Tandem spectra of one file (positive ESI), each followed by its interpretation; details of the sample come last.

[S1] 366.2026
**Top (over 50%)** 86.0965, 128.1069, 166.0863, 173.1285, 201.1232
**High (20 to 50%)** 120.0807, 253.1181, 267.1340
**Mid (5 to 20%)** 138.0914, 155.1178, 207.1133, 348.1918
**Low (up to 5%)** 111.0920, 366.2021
Peaks explained: 201.1232 C9H17N2O3+, 173.1285 C8H17N2O2+, 166.0863 C9H12NO2+, 128.1069 C7H14NO+, 120.0807 C8H10N+, 86.0965 C5H12N+. Likely formula C18H27N3O5 ([M+H]+, ion C18H28N3O5+). Likely class: Polypeptides. RT 2.2 min.
Possible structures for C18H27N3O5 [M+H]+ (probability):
0.44 Val-Thr-Phe, CC(C)C(N)C(=O)NC(C(=O)NC(Cc1ccccc1)C(=O)O)C(C)O
0.56 none of these

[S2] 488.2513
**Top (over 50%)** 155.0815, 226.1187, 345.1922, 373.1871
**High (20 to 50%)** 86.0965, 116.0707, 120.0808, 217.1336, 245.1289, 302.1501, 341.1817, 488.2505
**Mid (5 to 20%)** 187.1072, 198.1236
Likely formula C24H33N5O6 ([M+H]+, ion C24H34N5O6+). Likely class: Polypeptides. RT 2.2 min.
Possible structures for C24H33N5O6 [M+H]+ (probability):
0.16 CC(NC(=O)CNC(=O)C1CCCN1C(=O)C(N)Cc1ccccc1)C(=O)N1CCCC1C(=O)O (in silico)
0.84 none of these

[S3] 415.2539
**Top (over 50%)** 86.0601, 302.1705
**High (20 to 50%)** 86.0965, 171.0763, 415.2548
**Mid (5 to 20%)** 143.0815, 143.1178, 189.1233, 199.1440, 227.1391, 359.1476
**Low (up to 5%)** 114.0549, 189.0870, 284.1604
Likely formula C19H34N4O6 ([M+H]+, ion C19H35N4O6+). Likely class: Carboxylic acids and derivatives. RT 2.2 min.

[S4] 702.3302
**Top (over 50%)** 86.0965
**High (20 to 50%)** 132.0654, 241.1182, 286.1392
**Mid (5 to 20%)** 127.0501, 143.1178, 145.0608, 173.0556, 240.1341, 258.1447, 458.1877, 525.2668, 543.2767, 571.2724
Likely formula C29H47N7O13 ([M+H]+, ion C29H48N7O13+). Likely class: Carboxylic acids and derivatives. RT 2.2 min.

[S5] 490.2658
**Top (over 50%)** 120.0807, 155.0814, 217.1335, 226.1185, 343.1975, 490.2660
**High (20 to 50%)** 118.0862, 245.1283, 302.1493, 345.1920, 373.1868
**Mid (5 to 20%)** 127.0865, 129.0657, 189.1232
Likely formula C24H35N5O6 ([M+H]+, ion C24H36N5O6+). Likely class: Polypeptides. RT 2.2 min.
Possible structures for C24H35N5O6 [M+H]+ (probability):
0.22 CC(NC(=O)CNC(=O)C1CCCN1C(=O)C(N)Cc1ccccc1)C(=O)NC(C(=O)O)C(C)C (in silico)
0.78 none of these

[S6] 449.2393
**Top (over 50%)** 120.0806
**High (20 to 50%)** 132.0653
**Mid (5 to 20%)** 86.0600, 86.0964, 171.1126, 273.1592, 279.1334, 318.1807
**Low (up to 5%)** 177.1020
Likely formula C22H32N4O6 ([M+H]+, ion C22H33N4O6+). Likely class: Carboxylic acids and derivatives. RT 2.2 min.
Possible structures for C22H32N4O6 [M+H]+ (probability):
0.17 CC(C)CC(N)C(=O)NCC(=O)NC(Cc1ccccc1)C(=O)N1CC(O)CC1C(=O)O (in silico)
0.83 none of these

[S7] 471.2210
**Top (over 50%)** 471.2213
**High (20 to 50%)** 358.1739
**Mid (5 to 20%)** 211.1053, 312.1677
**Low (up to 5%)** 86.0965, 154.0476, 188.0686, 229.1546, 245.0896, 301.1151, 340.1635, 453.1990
Likely formula C22H32N4O6 ([M+Na]+, ion C22H32N4NaO6+). Likely class: Carboxylic acids and derivatives. Another ion of the same compound would help confirm this. RT 2.3 min.

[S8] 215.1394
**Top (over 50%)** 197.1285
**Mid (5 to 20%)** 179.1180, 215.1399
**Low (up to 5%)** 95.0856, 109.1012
The ion is C10H19N2O3+. Likely class: Fatty Acyls. RT 2.3 min.

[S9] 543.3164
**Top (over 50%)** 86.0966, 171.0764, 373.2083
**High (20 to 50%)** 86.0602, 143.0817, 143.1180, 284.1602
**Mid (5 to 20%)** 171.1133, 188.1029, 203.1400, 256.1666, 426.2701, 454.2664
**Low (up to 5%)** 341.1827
Fragment formulas: 373.2083 C16H29N4O6+, 171.0764 C7H11N2O3+, 86.0966 C5H12N+. Likely formula C24H42N6O8 ([M+H]+, ion C24H43N6O8+). Likely class: Carboxylic acids and derivatives. RT 2.3 min.

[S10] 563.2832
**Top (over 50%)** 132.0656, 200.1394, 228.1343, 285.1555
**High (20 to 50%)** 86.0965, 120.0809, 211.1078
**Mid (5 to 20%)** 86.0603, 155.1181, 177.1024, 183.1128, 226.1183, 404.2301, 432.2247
Likely formula C26H38N6O8 ([M+H]+, ion C26H39N6O8+). Likely class: Polypeptides. RT 2.3 min.
Possible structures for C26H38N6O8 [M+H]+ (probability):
0.13 CC(C)CC(NC(=O)C(N)CC(N)=O)C(=O)NCC(=O)NC(Cc1ccccc1)C(=O)N1CC(O)CC1C(=O)O (in silico)
0.87 none of these

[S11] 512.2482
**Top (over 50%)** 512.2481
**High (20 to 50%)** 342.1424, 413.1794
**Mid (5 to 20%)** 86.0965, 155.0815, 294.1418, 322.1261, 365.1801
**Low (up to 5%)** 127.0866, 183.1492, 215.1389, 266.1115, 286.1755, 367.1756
Likely formula C24H35N5O6 ([M+Na]+, ion C24H35N5NaO6+). Likely class: Polypeptides. Another ion of the same compound would help confirm this. RT 2.3 min.

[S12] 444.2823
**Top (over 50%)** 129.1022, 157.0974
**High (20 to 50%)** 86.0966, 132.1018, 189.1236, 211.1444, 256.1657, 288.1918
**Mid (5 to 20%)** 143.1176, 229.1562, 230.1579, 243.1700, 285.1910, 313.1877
Likely formula C20H37N5O6 ([M+H]+, ion C20H38N5O6+). Likely class: Polypeptides. RT 2.4 min.

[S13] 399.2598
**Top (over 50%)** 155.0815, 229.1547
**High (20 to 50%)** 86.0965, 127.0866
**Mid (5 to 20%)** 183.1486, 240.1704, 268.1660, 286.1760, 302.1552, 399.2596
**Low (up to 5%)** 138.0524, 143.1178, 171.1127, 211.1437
Likely formula C19H34N4O5 ([M+H]+, ion C19H35N4O5+). Likely class: Polypeptides. RT 2.4 min.

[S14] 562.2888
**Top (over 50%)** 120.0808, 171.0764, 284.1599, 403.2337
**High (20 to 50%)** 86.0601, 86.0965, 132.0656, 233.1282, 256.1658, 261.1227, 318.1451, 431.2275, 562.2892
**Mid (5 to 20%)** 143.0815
Fragment formulas: 171.0764 C7H11N2O3+, 120.0808 C8H10N+. Likely formula C27H39N5O8 ([M+H]+, ion C27H40N5O8+). Likely class: Carboxylic acids and derivatives. RT 2.4 min.

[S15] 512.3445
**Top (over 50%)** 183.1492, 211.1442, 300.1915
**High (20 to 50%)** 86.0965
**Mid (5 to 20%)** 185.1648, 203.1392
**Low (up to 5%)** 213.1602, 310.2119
Likely formula C25H45N5O6 ([M+H]+, ion C25H46N5O6+). Likely class: Polypeptides. RT 2.4 min.

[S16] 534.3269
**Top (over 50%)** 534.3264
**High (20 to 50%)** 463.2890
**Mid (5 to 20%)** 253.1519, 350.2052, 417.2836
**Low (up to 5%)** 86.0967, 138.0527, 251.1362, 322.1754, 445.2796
Likely formula C25H45N5O6 ([M+Na]+, ion C25H45N5NaO6+). Likely class: Polypeptides. RT 2.4 min.

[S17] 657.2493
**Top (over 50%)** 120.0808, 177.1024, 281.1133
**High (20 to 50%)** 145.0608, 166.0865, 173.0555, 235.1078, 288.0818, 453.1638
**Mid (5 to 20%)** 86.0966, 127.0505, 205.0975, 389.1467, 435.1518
Assigned ions: 281.1133 C13H17N2O5+, 177.1024 C10H13N2O+, 120.0808 C8H10N+. Likely formula C30H36N6O11 ([M+H]+, ion C30H37N6O11+). Likely class: Polypeptides. RT 2.5 min.
Possible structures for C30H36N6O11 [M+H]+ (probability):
0.20 NCC(=O)NC(Cc1ccccc1)C(=O)NC(CC(=O)O)C(=O)NCC(=O)NC(CC(=O)O)C(=O)NC(Cc1ccccc1)C(=O)O (in silico)
0.03 NC(Cc1ccccc1)C(=O)NCC(=O)NC(CC(=O)O)C(=O)NCC(=O)NC(CC(=O)O)C(=O)NC(Cc1ccccc1)C(=O)O (in silico)
0.77 none of these

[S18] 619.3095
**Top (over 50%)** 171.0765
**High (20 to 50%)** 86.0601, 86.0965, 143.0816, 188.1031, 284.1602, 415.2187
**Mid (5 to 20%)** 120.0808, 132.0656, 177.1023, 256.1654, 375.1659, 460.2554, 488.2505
Peaks explained: 284.1602 C13H22N3O4+, 171.0765 C7H11N2O3+. Likely formula C29H42N6O9 ([M+H]+, ion C29H43N6O9+). Likely class: Carboxylic acids and derivatives. RT 2.5 min.
Possible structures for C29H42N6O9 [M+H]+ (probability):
0.12 CC(C)CC(NC(=O)CNC(=O)C1CC(O)CN1C(=O)C(Cc1ccccc1)NC(=O)CN)C(=O)N1CC(O)CC1C(=O)O (in silico)
0.03 CCC(C)C(NC(=O)CNC(=O)C1CC(O)CN1C(=O)C(Cc1ccccc1)NC(=O)CN)C(=O)N1CC(O)CC1C(=O)O (in silico)
0.85 none of these

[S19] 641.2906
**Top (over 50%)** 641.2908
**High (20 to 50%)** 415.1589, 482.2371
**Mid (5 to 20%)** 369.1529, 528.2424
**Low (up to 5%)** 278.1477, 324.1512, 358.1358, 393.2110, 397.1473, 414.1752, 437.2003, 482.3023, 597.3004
Fragment formulas: 528.2424 C24H35N5NaO7+, 278.1477 C12H21N3NaO3+. Likely formula C29H42N6O9 ([M+Na]+, ion C29H42N6NaO9+). Likely class: Carboxylic acids and derivatives. RT 2.5 min.

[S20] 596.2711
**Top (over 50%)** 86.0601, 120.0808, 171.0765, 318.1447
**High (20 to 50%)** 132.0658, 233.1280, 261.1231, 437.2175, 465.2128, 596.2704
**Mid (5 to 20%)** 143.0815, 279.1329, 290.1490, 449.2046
Likely formula C30H37N5O8 ([M+H]+, ion C30H38N5O8+). Likely class: Carboxylic acids and derivatives. RT 2.6 min.
Possible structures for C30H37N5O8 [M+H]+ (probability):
0.13 NC(Cc1ccccc1)C(=O)N1CC(O)CC1C(=O)NCC(=O)NC(Cc1ccccc1)C(=O)N1CC(O)CC1C(=O)O (in silico)
0.87 none of these

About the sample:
Sample origin: Pseudomonas sp. 1606
Acquired on: Q Exactive
Preparation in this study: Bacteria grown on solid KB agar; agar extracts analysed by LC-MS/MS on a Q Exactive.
Time: 48 h
Title: Pseud Bac interaction
